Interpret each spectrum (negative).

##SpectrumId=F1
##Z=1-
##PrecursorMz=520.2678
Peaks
78.959 | 432 O3P-
96.970 | 51 H2O4P-
152.996 | 1000 C3H6O5P-
171.006 | 45 C3H8O6P-
433.236 | 254 C21H38O7P- loss of C3H5NO2
520.267 | 66 C24H43NO9P- precursor
Assignment: C24H43NO9P-; most likely C24H44NO9P as [M-H]-. No structure assigned. Likely class: Glycerophospholipids. Estimated probability 1.00. Collision energy 27.5.

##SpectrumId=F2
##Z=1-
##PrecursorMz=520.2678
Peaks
78.959 | 428 O3P-
96.970 | 62 H2O4P-
152.996 | 1000 C3H6O5P-
171.006 | 43 C3H8O6P-
433.236 | 270
520.267 | 78 C24H43NO9P- precursor
Assignment: C24H43NO9P-; most likely C24H44NO9P as [M-H]-. No structure assigned. Likely class: Glycerophospholipids. Estimated probability 1.00. Collision energy 27.5.

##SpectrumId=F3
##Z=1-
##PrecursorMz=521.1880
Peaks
59.014 | 204 C2H3O2-
71.014 | 89 C3H3O2-
89.024 | 57 C3H5O3-
101.025 | 43 C4H5O3-
103.004 | 1000 C3H3O4-
345.155 | 100
521.185 | 140 C22H33O14- precursor
Assignment: C22H33O14-; most likely C22H34O14 as [M-H]-. No structure assigned. Estimated probability 0.91. Collision energy 27.5.

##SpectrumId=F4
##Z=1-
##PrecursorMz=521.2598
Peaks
57.035 | 21 C3H5O-
59.014 | 256 C2H3O2-
71.014 | 423 C3H3O2-
71.050 | 34 C4H7O-
73.029 | 133 C3H5O2-
83.014 | 39 C4H3O2-
85.030 | 135 C4H5O2-
89.024 | 213 C3H5O3-
95.014 | 27 C5H3O2-
97.029 | 33 C5H5O2-
99.009 | 95 C4H3O3-
101.024 | 233 C4H5O3-
113.025 | 134 C5H5O3-
119.035 | 23 C4H7O4-
125.024 | 53 C6H5O3-
131.035 | 29 C5H7O4-
139.076 | 36 C8H11O2-
149.046 | 43 C5H9O5-
153.092 | 24 C9H13O2-
155.108 | 159 C9H15O2-
161.046 | 121 C6H9O5-
227.165 | 195 C13H23O3-
233.067 | 51 C9H13O7-
293.088 | 48 C11H17O9-
344.126 | 36
359.150 | 113
389.218 | 136
521.260 | 1000 C24H41O12- precursor
Assignment: C24H41O12-; most likely C24H42O12 as [M-H]-. No structure assigned. Estimated probability 0.96. Collision energy 27.5.

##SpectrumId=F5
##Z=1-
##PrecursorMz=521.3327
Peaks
55.019 | 21 C3H3O-
57.035 | 19 C3H5O-
58.006 | 15
59.014 | 260 C2H3O2-
61.988 | 22
71.014 | 291 C3H3O2-
72.993 | 15 C2HO3-
73.029 | 75 C3H5O2-
83.014 | 40 C4H3O2-
85.030 | 127 C4H5O2-
87.009 | 14 C3H3O3-
89.024 | 120 C3H5O3-
95.014 | 24 C5H3O2-
99.009 | 33 C4H3O3-
101.024 | 198 C4H5O3-
111.009 | 18 C5H3O3-
113.024 | 112 C5H5O3-
119.035 | 50 C4H7O4-
121.102 | 24 C9H13-
143.035 | 10
159.030 | 19 C6H7O5-
161.045 | 40 C6H9O5-
171.139 | 17 C10H19O2-
179.056 | 12
201.150 | 88 C11H21O3-
359.280 | 139
363.203 | 21 C17H31O8-
521.333 | 1000 C26H49O10- precursor
Assignment: C26H49O10-; most likely C26H50O10 as [M-H]-. No structure assigned. Estimated probability 0.98. Collision energy 27.5.

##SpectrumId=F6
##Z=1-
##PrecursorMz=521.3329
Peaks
55.019 | 17 C3H3O-
57.035 | 41 C3H5O-
58.006 | 13
59.014 | 253 C2H3O2-
61.988 | 103
71.014 | 300 C3H3O2-
72.993 | 19 C2HO3-
73.029 | 77 C3H5O2-
83.014 | 34 C4H3O2-
85.030 | 127 C4H5O2-
87.009 | 17 C3H3O3-
89.024 | 115 C3H5O3-
95.014 | 23 C5H3O2-
99.009 | 32 C4H3O3-
101.024 | 187 C4H5O3-
111.009 | 21 C5H3O3-
113.024 | 106 C5H5O3-
119.035 | 39 C4H7O4-
122.061 | 16
151.113 | 17 C10H15O-
152.072 | 27
159.030 | 14 C6H7O5-
161.046 | 32 C6H9O5-
281.093 | 18
293.249 | 18 C19H33O2-
359.280 | 129
433.279 | 14
521.333 | 1000 C26H49O10- precursor
Assignment: The ion is C26H49O10-. Estimated probability 0.98. Collision energy 27.5.

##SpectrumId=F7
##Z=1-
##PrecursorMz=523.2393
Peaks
57.034 | 19 C3H5O-
59.014 | 243 C2H3O2-
71.014 | 55 C3H3O2-
73.029 | 24 C3H5O2-
83.014 | 12 C4H3O2-
85.030 | 19 C4H5O2-
87.045 | 17 C4H7O2-
88.988 | 17 C2HO4-
89.025 | 37 C3H5O3-
101.024 | 41 C4H5O3-
113.024 | 19 C5H5O3-
117.056 | 18 C5H9O3-
119.035 | 14 C4H7O4-
135.045 | 19 C8H7O2-
135.067 | 62 C5H11O4-
139.113 | 225 C9H15O-
169.123 | 14 C10H17O2-
181.123 | 52 C11H17O2-
183.103 | 250 C10H15O3-
184.105 | 13
209.118 | 27
225.113 | 61
243.123 | 31
279.108 | 16
297.119 | 23 C11H21O9-
463.218 | 29
505.228 | 32
523.239 | 1000 C23H39O13- precursor
Assignment: The ion is C23H39O13-. Estimated probability 1.00. Collision energy 27.5.

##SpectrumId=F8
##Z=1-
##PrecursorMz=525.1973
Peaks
59.014 | 88 C2H3O2-
73.029 | 58 C3H5O2-
83.014 | 64 C4H3O2-
93.035 | 887 C6H5O-
101.024 | 32
137.024 | 1000 C7H5O3-
139.113 | 83 C9H15O-
181.123 | 44 C11H17O2-
183.103 | 143 C10H15O3-
225.113 | 144 C12H17O4-
243.124 | 192 C12H19O5-
285.134 | 34
327.145 | 71
387.166 | 137
525.197 | 303 C25H33O12- precursor
Assignment: C25H33O12-; most likely C25H34O12 as [M-H]-. No structure assigned. Estimated probability 0.98. Collision energy 27.5.

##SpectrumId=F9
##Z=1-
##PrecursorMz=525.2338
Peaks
59.014 | 338 C2H3O2-
71.014 | 31
73.029 | 63 C3H5O2-
83.014 | 69 C4H3O2-
101.024 | 29
106.043 | 40
119.050 | 61 C8H7O-
137.061 | 890 C8H9O2-
139.113 | 96 C9H15O-
169.123 | 29
181.123 | 46 C11H17O2-
183.103 | 129 C10H15O3-
225.113 | 106 C12H17O4-
243.124 | 98 C12H19O5-
327.144 | 32
387.166 | 30
507.223 | 32
525.234 | 1000 C26H37O11- precursor
Assignment: C26H37O11-; most likely C26H38O11 as [M-H]-. No structure assigned. Estimated probability 0.94. Collision energy 27.5.

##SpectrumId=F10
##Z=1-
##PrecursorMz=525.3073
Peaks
59.014 | 1000 C2H3O2-
61.988 | 47
71.014 | 95 C3H3O2-
85.029 | 35
89.024 | 33
101.024 | 57 C4H5O3-
113.025 | 60 C5H5O3-
136.077 | 35
465.286 | 45 C26H41O7- loss of C2H4O2
483.296 | 44
Assignment: C28H45O9-; most likely C28H46O9 as [M-H]-. No structure assigned. Estimated probability 0.97. Collision energy 27.5.

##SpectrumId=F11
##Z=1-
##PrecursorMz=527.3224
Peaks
59.014 | 1000 C2H3O2-
71.014 | 55 C3H3O2-
101.024 | 35
103.004 | 74 C3H3O4-
Assignment: C28H47O9-; most likely C28H48O9 as [M-H]-. No structure assigned. Likely class: Prenol lipids. Estimated probability 0.94. Collision energy 27.5.

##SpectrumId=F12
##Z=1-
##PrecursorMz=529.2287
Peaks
57.034 | 778 C3H5O-
59.014 | 718 C2H3O2-
61.988 | 208
71.014 | 296 C3H3O2-
73.029 | 106 C3H5O2-
83.014 | 69 C4H3O2-
85.030 | 110 C4H5O2-
89.024 | 147 C3H5O3-
99.045 | 1000 C5H7O2-
101.024 | 346 C4H5O3-
113.024 | 118 C5H5O3-
119.035 | 64 C4H7O4-
125.024 | 508 C6H5O3-
138.069 | 92
143.035 | 70 C6H7O4-
151.004 | 139
151.077 | 66 C9H11O2-
152.084 | 151 C9H12O2-•
153.092 | 437 C9H13O2-
161.046 | 191 C6H9O5-
169.014 | 107 C7H5O5-
205.123 | 221 C13H17O2-
223.134 | 108 C13H19O3-
367.176 | 318
385.186 | 288
427.197 | 139
485.238 | 68
529.229 | 280 C25H37O12- precursor
Assignment: The ion is C25H37O12-. Estimated probability 1.00. Collision energy 27.5.

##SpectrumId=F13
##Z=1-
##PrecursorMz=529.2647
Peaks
55.019 | 35 C3H3O-
59.014 | 336 C2H3O2-
71.014 | 619 C3H3O2-
73.029 | 227 C3H5O2-
83.014 | 65 C4H3O2-
85.029 | 235 C4H5O2-
87.009 | 49 C3H3O3-
89.024 | 370 C3H5O3-
95.014 | 49 C5H3O2-
97.030 | 32 C5H5O2-
99.009 | 118 C4H3O3-
101.024 | 382 C4H5O3-
113.024 | 218 C5H5O3-
119.035 | 82 C4H7O4-
125.024 | 52 C6H5O3-
131.035 | 69 C5H7O4-
143.035 | 44 C6H7O4-
147.118 | 198 C11H15-
149.045 | 174 C5H9O5-
159.030 | 34 C6H7O5-
159.066 | 80 C7H11O4-
161.045 | 199 C6H9O5-
179.056 | 99 C6H11O6-
191.056 | 41 C7H11O6-
249.098 | 68
381.140 | 85
397.223 | 136
529.265 | 1000 C26H41O11- precursor
Assignment: C26H41O11-; most likely C26H42O11 as [M-H]-. No structure assigned. Likely class: Prenol lipids. Estimated probability 0.99. Collision energy 27.5.

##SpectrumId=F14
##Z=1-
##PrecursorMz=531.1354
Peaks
59.014 | 92 C2H3O2-
71.014 | 140 C3H3O2-
87.009 | 84 C3H3O3-
103.004 | 369 C3H3O4-
115.004 | 181 C4H3O4-
133.030 | 41 C8H5O2-
134.037 | 523 C8H6O2-•
137.025 | 78 C7H5O3-
149.061 | 239 C9H9O2-
160.016 | 63
175.025 | 536 C6H7O6-
175.040 | 85 C10H7O3-
176.048 | 72
178.027 | 364 C9H6O4-•
191.071 | 76 C11H11O3-
193.050 | 1000 C10H9O4-
194.053 | 31
235.061 | 189 C12H11O5-
265.072 | 41 C13H13O6-
355.103 | 95
441.103 | 68
531.135 | 329 C22H27O15- precursor
Assignment: C22H27O15-; most likely C22H28O15 as [M-H]-. No structure assigned. Estimated probability 0.98. Collision energy 27.5.

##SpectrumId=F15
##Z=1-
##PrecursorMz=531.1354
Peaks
59.014 | 132 C2H3O2-
71.014 | 38
87.009 | 36
103.004 | 1000 C3H3O4-
115.004 | 68 C4H3O4-
134.037 | 220 C8H6O2-•
149.061 | 89 C9H9O2-
175.025 | 123 C6H7O6-
175.040 | 36
178.027 | 75
191.071 | 34
193.051 | 261 C10H9O4-
235.061 | 70 C12H11O5-
265.072 | 32
531.136 | 70 C22H27O15- precursor
Assignment: C22H27O15-; most likely C22H28O15 as [M-H]-. No structure assigned. Estimated probability 0.99. Collision energy 27.5.

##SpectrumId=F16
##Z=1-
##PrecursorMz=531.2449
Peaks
57.034 | 834 C3H5O-
59.014 | 1000 C2H3O2-
61.988 | 156
71.014 | 232 C3H3O2-
73.029 | 118 C3H5O2-
83.014 | 40 C4H3O2-
85.029 | 85 C4H5O2-
89.025 | 140 C3H5O3-
99.009 | 31
99.045 | 918 C5H7O2-
101.024 | 360 C4H5O3-
113.025 | 99 C5H5O3-
119.035 | 68 C4H7O4-
125.024 | 379 C6H5O3-
143.035 | 61 C6H7O4-
161.046 | 51 C6H9O5-
225.150 | 236 C13H21O3-
227.035 | 147 C13H7O4-
243.124 | 64 C12H19O5-
255.030 | 306
284.033 | 410 C15H8O6-•
285.040 | 179
369.190 | 38
387.202 | 165
429.212 | 103
471.258 | 32
Assignment: The ion is C25H39O12-. Likely class: Saccharolipids. Estimated probability 1.00. Collision energy 27.5.

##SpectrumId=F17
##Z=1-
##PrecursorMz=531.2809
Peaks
59.014 | 788 C2H3O2-
71.014 | 1000 C3H3O2-
73.029 | 299 C3H5O2-
83.014 | 94 C4H3O2-
85.030 | 289 C4H5O2-
87.009 | 64 C3H3O3-
89.024 | 942 C3H5O3-
95.014 | 52 C5H3O2-
97.030 | 63 C5H5O2-
99.009 | 297 C4H3O3-
101.024 | 617 C4H5O3-
113.025 | 282 C5H5O3-
119.035 | 130 C4H7O4-
125.024 | 130 C6H5O3-
131.035 | 189 C5H7O4-
143.035 | 70 C6H7O4-
149.046 | 550 C5H9O5-
159.066 | 105 C7H11O4-
161.046 | 256 C6H9O5-
179.056 | 67 C6H11O6-
191.056 | 136 C7H11O6-
233.067 | 102 C9H13O7-
249.098 | 78 C10H17O7-
251.078 | 55 C9H15O8-
293.088 | 61 C11H17O9-
381.140 | 162
399.239 | 238
531.281 | 858 C26H43O11- precursor
Assignment: C26H43O11-; most likely C26H44O11 as [M-H]-. No structure assigned. Likely class: Prenol lipids. Estimated probability 0.98. Collision energy 27.5.

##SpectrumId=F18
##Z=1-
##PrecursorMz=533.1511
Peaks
57.034 | 33
59.014 | 82 C2H3O2-
61.988 | 27
71.014 | 280 C3H3O2-
72.993 | 56 C2HO3-
75.009 | 339 C2H3O3-
85.030 | 104 C4H5O2-
87.009 | 52 C3H3O3-
89.024 | 43 C3H5O3-
96.960 | 31
99.009 | 135 C4H3O3-
103.004 | 37 C3H3O4-
111.009 | 28
129.019 | 207 C5H5O4-
134.037 | 423 C8H6O2-•
137.025 | 44 C7H5O3-
149.061 | 138 C9H9O2-
159.030 | 33
175.040 | 43 C10H7O3-
177.040 | 324 C6H9O6-
178.027 | 207 C9H6O4-•
193.051 | 838 C10H9O4-
194.054 | 39
195.051 | 44 C6H11O7-
353.089 | 58 C16H17O9-
355.103 | 85
371.098 | 105
533.151 | 1000 C22H29O15- precursor
Assignment: C22H29O15-; most likely C22H30O15 as [M-H]-. No structure assigned. Estimated probability 1.00. Collision energy 27.5.
Ranked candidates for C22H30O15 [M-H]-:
- COc1cc(C=CC(=O)OCC(O)C(O)C(O)C(O)C(=O)O)ccc1OC1OC(CO)C(O)C(O)C1O (in silico) (0.11)
- other (0.89)

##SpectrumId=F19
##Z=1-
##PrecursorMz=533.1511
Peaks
57.034 | 31 C3H5O-
59.014 | 75 C2H3O2-
71.014 | 267 C3H3O2-
72.993 | 28 C2HO3-
75.009 | 333 C2H3O3-
85.030 | 41 C4H5O2-
87.009 | 48 C3H3O3-
88.988 | 46 C2HO4-
99.009 | 121 C4H3O3-
129.019 | 191 C5H5O4-
131.035 | 30 C5H7O4-
134.037 | 363 C8H6O2-•
137.025 | 53 C7H5O3-
149.061 | 118 C9H9O2-
159.030 | 34 C6H7O5-
160.017 | 47
175.040 | 120 C10H7O3-
177.041 | 240 C6H9O6-
178.027 | 196 C9H6O4-•
193.051 | 688 C10H9O4-
195.051 | 121 C6H11O7-
235.061 | 29
266.103 | 76
353.087 | 163
355.102 | 35
371.098 | 177
497.131 | 46 C22H25O13- loss of 2 H2O
533.151 | 1000 C22H29O15- precursor
Assignment: C22H29O15-; most likely C22H30O15 as [M-H]-. No structure assigned. Estimated probability 0.99. Collision energy 27.5.
Ranked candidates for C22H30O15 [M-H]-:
- COc1cc(C=CC(=O)OCC(O)C(O)C(O)C(O)C(=O)O)ccc1OC1OC(CO)C(O)C(O)C1O (in silico) (0.11)
- other (0.89)

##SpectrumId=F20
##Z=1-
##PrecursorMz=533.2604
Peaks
57.034 | 841 C3H5O-
59.014 | 947 C2H3O2-
61.988 | 122
71.014 | 253 C3H3O2-
73.029 | 103 C3H5O2-
83.014 | 55 C4H3O2-
85.030 | 110 C4H5O2-
89.024 | 64 C3H5O3-
96.960 | 32
99.009 | 45 C4H3O3-
99.045 | 1000 C5H7O2-
101.024 | 400 C4H5O3-
113.024 | 90 C5H5O3-
125.025 | 301 C6H5O3-
143.035 | 32
161.045 | 59
227.165 | 40 C13H23O3-
285.041 | 34
371.207 | 41
389.218 | 280 C19H33O8-
431.229 | 78 C21H35O9-
533.268 | 182 C25H41O12- precursor
Assignment: The ion is C25H41O12-. Estimated probability 1.00. Collision energy 27.5.

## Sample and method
Study organism: Sedum alfredii
Acquired on: Q Exactive
Data set: Reference metabolome of Sedum alfredii, several tissues, redundant spectra removed
